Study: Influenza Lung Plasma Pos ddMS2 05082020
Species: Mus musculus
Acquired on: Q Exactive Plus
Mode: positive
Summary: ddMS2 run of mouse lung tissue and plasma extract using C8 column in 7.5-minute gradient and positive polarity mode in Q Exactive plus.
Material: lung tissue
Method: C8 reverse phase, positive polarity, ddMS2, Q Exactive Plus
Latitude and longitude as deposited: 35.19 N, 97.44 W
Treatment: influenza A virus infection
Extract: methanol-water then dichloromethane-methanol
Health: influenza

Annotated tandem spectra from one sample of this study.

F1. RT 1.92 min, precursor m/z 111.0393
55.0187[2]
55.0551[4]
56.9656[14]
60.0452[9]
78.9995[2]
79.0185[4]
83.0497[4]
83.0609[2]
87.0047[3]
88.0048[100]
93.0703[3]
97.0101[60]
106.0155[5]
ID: Unassigned.

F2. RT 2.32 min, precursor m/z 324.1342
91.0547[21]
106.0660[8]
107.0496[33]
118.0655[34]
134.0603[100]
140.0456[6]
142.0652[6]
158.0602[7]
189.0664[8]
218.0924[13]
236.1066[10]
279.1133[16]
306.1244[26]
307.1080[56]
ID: Ion formula probably C18H18N3O3+. Estimated probability 0.54.
Peak formulas, by exact mass: m/z 91.0547 C7H7+ | m/z 106.0660 C7H8N+ | m/z 107.0496 C7H7O+ | m/z 118.0655 C8H8N+ | m/z 134.0603 C8H8NO+ | m/z 140.0456 C5H6N3O2+ | m/z 142.0652 C10H8N+ | m/z 158.0602 C10H8NO+ | m/z 189.0664 C10H9N2O2+ | m/z 218.0924 C11H12N3O2+ | m/z 279.1133 C17H15N2O2+ (CH3NO lost) | m/z 306.1244 C18H16N3O2+ (H2O lost) | m/z 307.1080 C18H15N2O3+ (NH3 lost)

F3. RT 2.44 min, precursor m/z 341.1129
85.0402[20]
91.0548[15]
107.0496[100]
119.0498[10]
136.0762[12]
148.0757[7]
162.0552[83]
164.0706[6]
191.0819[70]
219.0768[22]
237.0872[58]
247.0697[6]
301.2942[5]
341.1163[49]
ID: C18H17N2O5+; most likely C18H16N2O5 as [M+H]+. No structure assigned. Estimated probability 0.75.
Chance of each structure for C18H16N2O5 [M+H]+: O=C(CN1C(=O)NC(Cc2ccc(O)cc2)C1=O)c1ccc(O)cc1 (in silico) (0.17) | something else (0.83)
Peak formulas, by exact mass: m/z 85.0402 C3H5N2O+ | m/z 91.0548 C7H7+ | m/z 107.0496 C7H7O+ | m/z 119.0498 C8H7O+ | m/z 136.0762 C8H10NO+ | m/z 148.0757 C9H10NO+ | m/z 162.0552 C9H8NO2+ | m/z 164.0706 C9H10NO2+ | m/z 191.0819 C10H11N2O2+ | m/z 219.0768 C11H11N2O3+ | m/z 237.0872 C11H13N2O4+ | m/z 341.1163 C18H17N2O5+ (precursor)

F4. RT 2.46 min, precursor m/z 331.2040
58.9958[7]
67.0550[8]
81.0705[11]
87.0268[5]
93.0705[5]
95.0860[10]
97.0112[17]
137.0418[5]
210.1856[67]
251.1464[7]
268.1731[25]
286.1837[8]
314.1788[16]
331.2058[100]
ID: C16H31N2O3S+; most likely C16H30N2O3S as [M+H]+. No structure assigned. Estimated probability 0.83.
Peak formulas, by exact mass: m/z 58.9958 C2H3S+ | m/z 67.0550 C5H7+ | m/z 81.0705 C6H9+ | m/z 87.0268 C4H7S+ | m/z 93.0705 C7H9+ | m/z 95.0860 C7H11+ | m/z 97.0112 C5H5S+ | m/z 137.0418 C8H9S+ | m/z 210.1856 C13H24NO+ | m/z 251.1464 C15H23OS+ (CH8N2O2 lost) | m/z 268.1731 C15H26NOS+ (CH5NO2 lost) | m/z 286.1837 C15H28NO2S+ (CH3NO lost) | m/z 314.1788 C16H28NO3S+ (NH3 lost) | m/z 331.2058 C16H31N2O3S+ (precursor)

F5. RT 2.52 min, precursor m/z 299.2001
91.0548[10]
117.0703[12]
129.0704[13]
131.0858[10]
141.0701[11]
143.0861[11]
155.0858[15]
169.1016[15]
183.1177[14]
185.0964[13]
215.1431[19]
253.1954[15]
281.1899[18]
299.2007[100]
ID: The ion is C20H27O2+. Estimated probability 1.00.
Peak formulas, by exact mass: m/z 91.0548 C7H7+ | m/z 117.0703 C9H9+ | m/z 129.0704 C10H9+ | m/z 131.0858 C10H11+ | m/z 141.0701 C11H9+ | m/z 143.0861 C11H11+ | m/z 155.0858 C12H11+ | m/z 169.1016 C13H13+ | m/z 183.1177 C14H15+ | m/z 185.0964 C13H13O+ | m/z 215.1431 C15H19O+ (C5H8O lost) | m/z 253.1954 C19H25+ (CH2O2 lost) | m/z 299.2007 C20H27O2+ (precursor)

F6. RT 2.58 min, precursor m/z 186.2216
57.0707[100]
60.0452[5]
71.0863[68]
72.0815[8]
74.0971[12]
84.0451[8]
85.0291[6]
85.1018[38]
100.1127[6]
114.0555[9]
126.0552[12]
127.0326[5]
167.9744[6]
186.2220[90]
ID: The ion is C12H28N+. Estimated probability 1.00.
Peak formulas, by exact mass: m/z 57.0707 C4H9+ | m/z 71.0863 C5H11+ | m/z 72.0815 C4H10N+ | m/z 74.0971 C4H12N+ | m/z 85.1018 C6H13+ | m/z 100.1127 C6H14N+ (C6H14 lost) | m/z 186.2220 C12H28N+ (precursor)

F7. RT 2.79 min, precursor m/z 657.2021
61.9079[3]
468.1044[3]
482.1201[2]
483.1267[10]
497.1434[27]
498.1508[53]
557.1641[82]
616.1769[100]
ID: Unassigned.

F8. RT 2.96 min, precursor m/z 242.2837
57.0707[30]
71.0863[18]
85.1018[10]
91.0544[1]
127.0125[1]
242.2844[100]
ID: The ion is C16H36N+. Estimated probability 1.00.
Peak formulas, by exact mass: m/z 57.0707 C4H9+ | m/z 71.0863 C5H11+ | m/z 85.1018 C6H13+ | m/z 242.2844 C16H36N+ (precursor)
